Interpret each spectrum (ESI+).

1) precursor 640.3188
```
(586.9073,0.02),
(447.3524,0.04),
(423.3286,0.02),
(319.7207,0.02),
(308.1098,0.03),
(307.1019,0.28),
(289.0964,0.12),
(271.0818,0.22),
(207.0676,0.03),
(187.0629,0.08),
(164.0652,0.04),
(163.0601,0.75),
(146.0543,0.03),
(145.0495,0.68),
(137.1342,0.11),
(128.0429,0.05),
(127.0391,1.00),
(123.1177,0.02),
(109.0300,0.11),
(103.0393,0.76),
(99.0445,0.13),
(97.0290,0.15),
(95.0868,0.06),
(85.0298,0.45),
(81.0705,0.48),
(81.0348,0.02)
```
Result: Likely formula C28H46O15 ([M+NH4]+, ion C28H50NO15+). Estimated probability 0.96. Elutes at 211 s.
Peaks: 81.0705: C6H9+; 97.0290: C5H5O2+; 99.0445: C5H7O2+; 103.0393: C4H7O3+; 127.0391: C6H7O3+; 145.0495: C6H9O4+; 163.0601: C6H11O5+; 271.0818: C12H15O7+; 307.1019: C12H19O9+

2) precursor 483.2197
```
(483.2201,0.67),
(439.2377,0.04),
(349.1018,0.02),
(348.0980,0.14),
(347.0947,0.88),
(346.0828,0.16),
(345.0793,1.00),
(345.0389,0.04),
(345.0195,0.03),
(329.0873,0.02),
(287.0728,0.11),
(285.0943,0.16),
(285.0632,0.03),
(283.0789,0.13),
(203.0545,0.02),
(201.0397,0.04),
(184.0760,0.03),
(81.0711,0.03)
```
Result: Likely formula C22H36O10 ([M+Na]+, ion C22H36NaO10+). Estimated probability 0.99. Elutes at 216 s.
Chance of each structure for C22H36O10 [M+Na]+: C=CC(C)(CCC=C(C)C)OC1OC(COC(=O)CC(C)(O)CC(=O)O)C(O)C(O)C1O (0.30); none of these (0.70)
Peaks: 283.0789: C11H16NaO7+; 285.0943: C11H18NaO7+ (C11H18O3 lost); 287.0728: C10H16NaO8+ (C12H20O2 lost); 345.0793: C12H18NaO10+ (C10H18 lost); 347.0947: C12H20NaO10+ (C10H16 lost); 483.2201: C22H36NaO10+ precursor

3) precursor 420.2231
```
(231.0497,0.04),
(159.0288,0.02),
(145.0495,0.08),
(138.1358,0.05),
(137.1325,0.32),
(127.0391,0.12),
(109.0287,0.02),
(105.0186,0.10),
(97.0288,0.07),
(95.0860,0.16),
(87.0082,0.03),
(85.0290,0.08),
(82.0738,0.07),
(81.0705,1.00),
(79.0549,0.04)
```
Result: Likely formula C19H30O9 ([M+NH4]+, ion C19H34NO9+). Estimated probability 0.98. Elutes at 217 s.
Chance of each structure for C19H30O9 [M+NH4]+: C=CC(C)(CCC=C(C)C)OC1OC(COC(=O)CC(=O)O)C(O)C(O)C1O (0.44); CC(C)=CCCC(C)=CCOC1OC(COC(=O)CC(=O)O)C(O)C(O)C1O (0.33); none of these (0.23)
Peaks: 79.0549: C6H7+; 81.0705: C6H9+; 85.0290: C4H5O2+; 95.0860: C7H11+; 97.0288: C5H5O2+; 105.0186: C3H5O4+; 127.0391: C6H7O3+; 137.1325: C10H17+; 145.0495: C6H9O4+; 231.0497: C9H11O7+ (C10H23NO2 lost)

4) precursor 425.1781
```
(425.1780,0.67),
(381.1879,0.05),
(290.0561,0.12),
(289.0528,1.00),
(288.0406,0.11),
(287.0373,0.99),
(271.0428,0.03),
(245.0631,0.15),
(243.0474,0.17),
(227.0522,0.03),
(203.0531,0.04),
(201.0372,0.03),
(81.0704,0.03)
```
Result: Likely formula C19H30O9 ([M+Na]+, ion C19H30NaO9+). Estimated probability 0.98. Elutes at 217 s.
Chance of each structure for C19H30O9 [M+Na]+: C=CC(C)(CCC=C(C)C)OC1OC(COC(=O)CC(=O)O)C(O)C(O)C1O (0.49); CC(C)=CCCC(C)=CCOC1OC(COC(=O)CC(=O)O)C(O)C(O)C1O (0.18); none of these (0.33)
Peaks: 243.0474: C8H12NaO7+ (C11H18O2 lost); 245.0631: C8H14NaO7+ (C11H16O2 lost); 287.0373: C9H12NaO9+ (C10H18 lost); 289.0528: C9H14NaO9+ (C10H16 lost); 381.1879: C18H30NaO7+ (CO2 lost); 425.1780: C19H30NaO9+ precursor

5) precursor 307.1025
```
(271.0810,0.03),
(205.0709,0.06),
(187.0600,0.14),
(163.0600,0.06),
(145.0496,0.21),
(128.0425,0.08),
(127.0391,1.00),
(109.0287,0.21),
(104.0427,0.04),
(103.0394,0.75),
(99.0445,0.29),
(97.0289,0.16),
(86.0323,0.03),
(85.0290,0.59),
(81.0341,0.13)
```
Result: The ion is C12H19O9+. Estimated probability 1.00. Elutes at 218 s.
Peaks: 81.0341: C5H5O+; 85.0290: C4H5O2+; 97.0289: C5H5O2+; 99.0445: C5H7O2+; 103.0394: C4H7O3+; 109.0287: C6H5O2+ (C6H14O7 lost); 127.0391: C6H7O3+ (C6H12O6 lost); 145.0496: C6H9O4+ (C6H10O5 lost); 163.0600: C6H11O5+ (C6H8O4 lost); 187.0600: C8H11O5+ (C4H8O4 lost); 205.0709: C8H13O6+ (C4H6O3 lost)

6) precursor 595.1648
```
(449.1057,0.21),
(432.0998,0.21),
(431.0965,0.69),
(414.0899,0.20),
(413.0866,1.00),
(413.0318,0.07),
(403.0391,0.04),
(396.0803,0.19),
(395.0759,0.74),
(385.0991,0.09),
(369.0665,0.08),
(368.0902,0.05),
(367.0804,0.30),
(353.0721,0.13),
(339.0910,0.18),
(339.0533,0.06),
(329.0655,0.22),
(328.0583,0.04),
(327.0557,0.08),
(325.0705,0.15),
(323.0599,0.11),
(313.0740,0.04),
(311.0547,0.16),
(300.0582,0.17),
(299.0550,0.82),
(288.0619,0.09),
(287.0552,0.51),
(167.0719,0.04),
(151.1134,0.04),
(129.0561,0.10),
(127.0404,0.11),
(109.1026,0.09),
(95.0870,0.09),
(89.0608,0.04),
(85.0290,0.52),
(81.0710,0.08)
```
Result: The ion is C27H31O15+. Estimated probability 1.00. Elutes at 220 s.
Peaks: 85.0290: C4H5O2+; 287.0552: C15H11O6+; 299.0550: C16H11O6+; 311.0547: C17H11O6+; 323.0599: C11H15O11+; 325.0705: C18H13O6+; 327.0557: C10H15O12+; 329.0655: C17H13O7+; 353.0721: C12H17O12+; 367.0804: C20H15O7+; 369.0665: C12H17O13+; 385.0991: C13H21O13+; 413.0866: C21H17O9+ (C6H14O6 lost); 431.0965: C21H19O10+ (C6H12O5 lost)

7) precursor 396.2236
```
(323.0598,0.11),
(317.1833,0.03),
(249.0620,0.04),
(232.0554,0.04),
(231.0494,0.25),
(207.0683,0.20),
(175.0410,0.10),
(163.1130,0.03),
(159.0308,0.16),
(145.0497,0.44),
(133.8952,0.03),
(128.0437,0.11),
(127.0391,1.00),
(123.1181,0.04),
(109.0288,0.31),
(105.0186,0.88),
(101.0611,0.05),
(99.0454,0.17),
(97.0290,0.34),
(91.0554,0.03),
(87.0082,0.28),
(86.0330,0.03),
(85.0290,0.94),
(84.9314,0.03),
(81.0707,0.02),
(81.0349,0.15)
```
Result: Likely formula C17H30O9 ([M+NH4]+, ion C17H34NO9+). Estimated probability 0.98. Elutes at 221 s.
Chance of each structure for C17H30O9 [M+NH4]+: CCCCCCCCOC1OC(COC(=O)CC(=O)O)C(O)C(O)C1O (in silico) (0.17); none of these (0.83)
Peaks: 85.0290: C4H5O2+; 87.0082: C3H3O3+; 97.0290: C5H5O2+; 105.0186: C3H5O4+; 109.0288: C6H5O2+; 127.0391: C6H7O3+; 145.0497: C6H9O4+; 159.0308: C9H5NO2+•

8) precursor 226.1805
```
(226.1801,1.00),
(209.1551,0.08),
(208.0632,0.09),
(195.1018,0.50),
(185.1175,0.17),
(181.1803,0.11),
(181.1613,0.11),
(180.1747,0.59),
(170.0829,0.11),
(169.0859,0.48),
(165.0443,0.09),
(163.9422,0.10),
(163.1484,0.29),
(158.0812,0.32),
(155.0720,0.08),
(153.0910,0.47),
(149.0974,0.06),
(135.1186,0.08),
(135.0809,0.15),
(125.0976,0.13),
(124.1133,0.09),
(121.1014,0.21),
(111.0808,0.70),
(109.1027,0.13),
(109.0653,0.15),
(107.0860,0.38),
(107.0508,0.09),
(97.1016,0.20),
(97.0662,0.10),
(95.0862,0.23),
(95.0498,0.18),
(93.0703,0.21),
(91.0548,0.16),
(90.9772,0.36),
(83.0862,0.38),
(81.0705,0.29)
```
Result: The ion is C13H24NO2+. Estimated probability 0.93. Elutes at 225 s.
Peaks: 81.0705: C6H9+ (C7H15NO2 lost); 83.0862: C6H11+ (C7H13NO2 lost); 91.0548: C7H7+ (C6H17NO2 lost); 93.0703: C7H9+ (C6H15NO2 lost); 95.0498: C6H7O+ (C7H17NO lost); 95.0862: C7H11+ (C6H13NO2 lost); 97.1016: C7H13+ (C6H11NO2 lost); 107.0860: C8H11+ (C5H13NO2 lost); 109.0653: C7H9O+ (C6H15NO lost); 111.0808: C7H11O+ (C6H13NO lost); 121.1014: C9H13+ (C4H11NO2 lost); 153.0910: C9H13O2+ (C4H11N lost); 163.1484: C12H19+ (CH5NO2 lost); 180.1747: C12H22N+ (CH2O2 lost); 226.1801: C13H24NO2+ precursor

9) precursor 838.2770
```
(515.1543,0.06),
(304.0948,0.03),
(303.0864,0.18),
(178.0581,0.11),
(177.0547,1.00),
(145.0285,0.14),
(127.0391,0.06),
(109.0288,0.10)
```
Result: [M+NH4]+ of C38H44O20: Smiglaside C (Not validated), COc1cc(C=CC(=O)OCC2OC(CO)(OC3OC(COC(C)=O)C(OC(C)=O)C(O)C3OC(C)=O)C(OC(=O)C=Cc3ccc(O)c(OC)c3)C2O)ccc1O, or an isomer much like it. Estimated probability 0.99. Elutes at 225 s.
Chance of each structure for C38H44O20 [M+NH4]+: Smiglaside C (Not validated), COc1cc(C=CC(=O)OCC2OC(CO)(OC3OC(COC(C)=O)C(OC(C)=O)C(O)C3OC(C)=O)C(OC(=O)C=Cc3ccc(O)c(OC)c3)C2O)ccc1O (0.35); COc1cc(C=CC(=O)OCC2OC(COC(C)=O)(OC3OC(COC(C)=O)C(O)C(O)C3O)C(OC(=O)C=Cc3ccc(O)c(OC)c3)C2OC(C)=O)ccc1O (0.03); none of these (0.62)
Peaks: 109.0288: C6H5O2+; 127.0391: C6H7O3+; 145.0285: C9H5O2+; 177.0547: C10H9O3+; 303.0864: C16H15O6+; 515.1543: C26H27O11+

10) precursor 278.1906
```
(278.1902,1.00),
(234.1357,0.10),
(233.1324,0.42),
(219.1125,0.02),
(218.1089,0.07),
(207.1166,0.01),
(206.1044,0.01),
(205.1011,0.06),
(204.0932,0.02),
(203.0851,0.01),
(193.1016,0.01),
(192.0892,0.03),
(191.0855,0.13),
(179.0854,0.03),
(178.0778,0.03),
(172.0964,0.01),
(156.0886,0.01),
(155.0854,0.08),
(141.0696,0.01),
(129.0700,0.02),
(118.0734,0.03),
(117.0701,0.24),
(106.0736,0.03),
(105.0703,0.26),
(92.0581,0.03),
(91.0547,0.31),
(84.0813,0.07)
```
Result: The ion is C20H24N+. Estimated probability 1.00. Elutes at 228 s.
Peaks: 84.0813: C5H10N+ (C15H14 lost); 91.0547: C7H7+ (C13H17N lost); 105.0703: C8H9+ (C12H15N lost); 117.0701: C9H9+ (C11H15N lost); 129.0700: C10H9+ (C10H15N lost); 155.0854: C12H11+ (C8H13N lost); 179.0854: C14H11+ (C6H13N lost); 191.0855: C15H11+ (C5H13N lost); 205.1011: C16H13+ (C4H11N lost); 218.1089: C17H14+•; 233.1324: C18H17+ (C2H7N lost); 278.1902: C20H24N+ precursor

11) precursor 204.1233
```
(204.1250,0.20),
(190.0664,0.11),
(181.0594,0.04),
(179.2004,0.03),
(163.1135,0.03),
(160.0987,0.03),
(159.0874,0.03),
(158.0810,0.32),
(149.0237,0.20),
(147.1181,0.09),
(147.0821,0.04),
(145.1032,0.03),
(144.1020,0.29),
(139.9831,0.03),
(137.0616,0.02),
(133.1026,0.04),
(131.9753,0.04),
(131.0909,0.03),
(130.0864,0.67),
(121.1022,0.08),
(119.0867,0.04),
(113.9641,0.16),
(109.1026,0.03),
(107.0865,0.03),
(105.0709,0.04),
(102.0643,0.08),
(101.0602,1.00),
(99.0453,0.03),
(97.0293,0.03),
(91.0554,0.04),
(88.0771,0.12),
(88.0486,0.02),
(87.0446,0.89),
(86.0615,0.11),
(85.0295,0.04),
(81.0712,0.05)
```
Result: The ion is C9H18NO4+. Estimated probability 0.99. Elutes at 238 s.
Peaks: 87.0446: C4H7O2+ (C5H11NO2 lost); 101.0602: C5H9O2+ (C4H9NO2 lost); 130.0864: C6H12NO2+ (C3H6O2 lost); 144.1020: C7H14NO2+ (C2H4O2 lost); 158.0810: C7H12NO3+ (C2H6O lost); 204.1250: C9H18NO4+ precursor

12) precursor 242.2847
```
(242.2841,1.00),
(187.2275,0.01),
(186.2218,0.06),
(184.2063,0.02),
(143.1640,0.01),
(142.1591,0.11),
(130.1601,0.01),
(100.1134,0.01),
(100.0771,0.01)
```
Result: Best structure, with high confidence: Tetrabutylammonium, CCCC[N+](CCCC)(CCCC)CCCC (C16H36N, [M]+). Class: Organonitrogen compounds. Estimated probability 0.97. Elutes at 239 s.
Chance of each structure for C16H36N [M]+: Tetrabutylammonium, CCCC[N+](CCCC)(CCCC)CCCC (0.97); none of these (0.03)
Peaks: 130.1601: C8H20N+ (C8H16 lost); 142.1591: C9H20N+ (C7H16 lost); 184.2063: C12H26N+ (C4H10 lost); 186.2218: C12H28N+ (C4H8 lost); 242.2841: C16H36N+ precursor

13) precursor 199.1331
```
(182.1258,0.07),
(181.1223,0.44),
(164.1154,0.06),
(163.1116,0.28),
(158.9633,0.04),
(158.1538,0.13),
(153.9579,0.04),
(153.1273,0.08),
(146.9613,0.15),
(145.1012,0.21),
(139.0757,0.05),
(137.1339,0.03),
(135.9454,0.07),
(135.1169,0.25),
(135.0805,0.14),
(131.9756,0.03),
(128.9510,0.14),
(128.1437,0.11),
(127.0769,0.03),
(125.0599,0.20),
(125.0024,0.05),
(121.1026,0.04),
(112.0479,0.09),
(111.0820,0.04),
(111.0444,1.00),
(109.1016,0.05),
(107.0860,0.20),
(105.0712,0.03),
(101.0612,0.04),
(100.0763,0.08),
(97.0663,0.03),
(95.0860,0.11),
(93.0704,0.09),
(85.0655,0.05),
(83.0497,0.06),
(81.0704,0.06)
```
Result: The ion is C11H19O3+. Estimated probability 1.00. Elutes at 240 s.
Peaks: 81.0704: C6H9+ (C5H10O3 lost); 83.0497: C5H7O+ (C6H12O2 lost); 85.0655: C5H9O+ (C6H10O2 lost); 93.0704: C7H9+ (C4H10O3 lost); 95.0860: C7H11+ (C4H8O3 lost); 107.0860: C8H11+ (C3H8O3 lost); 109.1016: C8H13+ (C3H6O3 lost); 111.0444: C6H7O2+ (C5H12O lost); 125.0599: C7H9O2+ (C4H10O lost); 135.0805: C9H11O+ (C2H8O2 lost); 135.1169: C10H15+ (CH2O2 + H2O lost); 139.0757: C8H11O2+ (C3H8O lost); 145.1012: C11H13+ (3 H2O lost); 153.1273: C10H17O+ (CH2O2 lost); 163.1116: C11H15O+ (2 H2O lost); 181.1223: C11H17O2+ (H2O lost)

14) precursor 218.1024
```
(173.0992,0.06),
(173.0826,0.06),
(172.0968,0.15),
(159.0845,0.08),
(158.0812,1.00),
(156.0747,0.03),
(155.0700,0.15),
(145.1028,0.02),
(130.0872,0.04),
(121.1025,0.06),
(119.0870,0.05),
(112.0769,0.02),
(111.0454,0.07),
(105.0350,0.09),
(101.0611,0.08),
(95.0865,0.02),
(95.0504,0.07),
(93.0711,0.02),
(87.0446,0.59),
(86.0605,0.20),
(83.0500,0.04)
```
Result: Likely formula C9H15NO5 ([M+H]+, ion C9H16NO5+). Estimated probability 0.97. Elutes at 242 s.
Chance of each structure for C9H15NO5 [M+H]+: 2-[2-acetyloxyethyl(formyl)amino]ethyl acetate, CC(=O)OCCN(C=O)CCOC(C)=O (0.11); none of these (0.89)
Peaks: 86.0605: C4H8NO+ (C5H8O4 lost); 87.0446: C4H7O2+ (C5H9NO3 lost); 155.0700: C8H11O3+ (CH5NO2 lost); 158.0812: C7H12NO3+ (C2H4O2 lost); 172.0968: C8H14NO3+ (CH2O2 lost)

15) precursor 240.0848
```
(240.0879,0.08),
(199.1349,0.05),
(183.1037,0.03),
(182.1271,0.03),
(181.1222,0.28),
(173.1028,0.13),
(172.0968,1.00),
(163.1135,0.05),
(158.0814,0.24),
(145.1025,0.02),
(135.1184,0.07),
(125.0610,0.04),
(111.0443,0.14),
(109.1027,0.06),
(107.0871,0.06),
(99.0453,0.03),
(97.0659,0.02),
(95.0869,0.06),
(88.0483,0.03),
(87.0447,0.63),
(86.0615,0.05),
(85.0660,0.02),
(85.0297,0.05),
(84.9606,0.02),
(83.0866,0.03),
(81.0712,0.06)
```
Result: Likely formula C9H15NO5 ([M+Na]+, ion C9H15NNaO5+). Class: Carboxylic acids and derivatives. This ion alone may not settle the call. Estimated probability 0.91. Elutes at 244 s.
Peaks: 87.0447: C4H7O2+ (C5H8NNaO3 lost); 111.0443: C6H7O2+ (C3H8NNaO3 lost); 158.0814: C7H12NO3+ (C2H3NaO2 lost); 172.0968: C8H14NO3+ (CHNaO2 lost)

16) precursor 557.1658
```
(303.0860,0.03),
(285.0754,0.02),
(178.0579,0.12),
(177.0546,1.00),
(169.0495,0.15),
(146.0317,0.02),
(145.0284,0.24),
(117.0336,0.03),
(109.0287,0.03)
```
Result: The ion is C28H29O12+. Class: Cinnamic acids and derivatives. Estimated probability 0.91. Elutes at 252 s.
Peaks: 145.0284: C9H5O2+; 169.0495: C8H9O4+; 177.0546: C10H9O3+

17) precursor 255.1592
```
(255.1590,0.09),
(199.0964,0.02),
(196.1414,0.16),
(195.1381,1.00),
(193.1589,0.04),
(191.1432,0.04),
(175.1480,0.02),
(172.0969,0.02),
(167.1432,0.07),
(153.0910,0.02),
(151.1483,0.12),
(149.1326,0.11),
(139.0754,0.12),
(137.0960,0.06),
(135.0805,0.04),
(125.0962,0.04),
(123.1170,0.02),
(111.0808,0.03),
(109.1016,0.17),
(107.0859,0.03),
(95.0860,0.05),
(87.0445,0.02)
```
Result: The ion is C14H23O4+. Estimated probability 0.99. Elutes at 252 s.
Peaks: 95.0860: C7H11+ (C7H12O4 lost); 109.1016: C8H13+ (C6H10O4 lost); 125.0962: C8H13O+ (C6H10O3 lost); 137.0960: C9H13O+ (C5H10O3 lost); 139.0754: C8H11O2+ (C6H12O2 lost); 149.1326: C11H17+ (C3H6O4 lost); 151.1483: C11H19+ (C3H4O4 lost); 167.1432: C11H19O+ (C3H4O3 lost); 193.1589: C13H21O+ (CH2O3 lost); 195.1381: C12H19O2+ (C2H4O2 lost); 255.1590: C14H23O4+ precursor

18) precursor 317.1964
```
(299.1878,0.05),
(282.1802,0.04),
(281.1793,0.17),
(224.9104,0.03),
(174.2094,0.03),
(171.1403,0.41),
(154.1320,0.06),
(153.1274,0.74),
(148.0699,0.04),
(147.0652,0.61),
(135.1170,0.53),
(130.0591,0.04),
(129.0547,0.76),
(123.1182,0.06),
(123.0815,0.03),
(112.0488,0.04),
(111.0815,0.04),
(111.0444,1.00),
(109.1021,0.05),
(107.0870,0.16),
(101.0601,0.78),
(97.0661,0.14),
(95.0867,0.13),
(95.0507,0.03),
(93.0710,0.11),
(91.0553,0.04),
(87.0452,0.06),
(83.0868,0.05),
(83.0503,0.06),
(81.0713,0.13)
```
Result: Likely formula C16H28O6 ([M+H]+, ion C16H29O6+). Estimated probability 0.97. Elutes at 257 s.
Peaks: 91.0553: C7H7+; 101.0601: C5H9O2+; 109.1021: C8H13+; 111.0444: C6H7O2+; 129.0547: C6H9O3+ (C10H20O3 lost); 135.1170: C10H15+ (C6H14O6 lost); 147.0652: C6H11O4+ (C10H18O2 lost); 153.1274: C10H17O+ (C6H12O5 lost)

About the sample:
Sample origin: Zea mays
Mass spectrometer: Q-Exactive
Study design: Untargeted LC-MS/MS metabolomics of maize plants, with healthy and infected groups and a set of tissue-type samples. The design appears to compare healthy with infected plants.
Health: infected
Method: Q-Exactive LC-MS/MS
Project: 3D-Maize I
Tags: Maize, Metabolomics, LC-MS/MS
MassIVE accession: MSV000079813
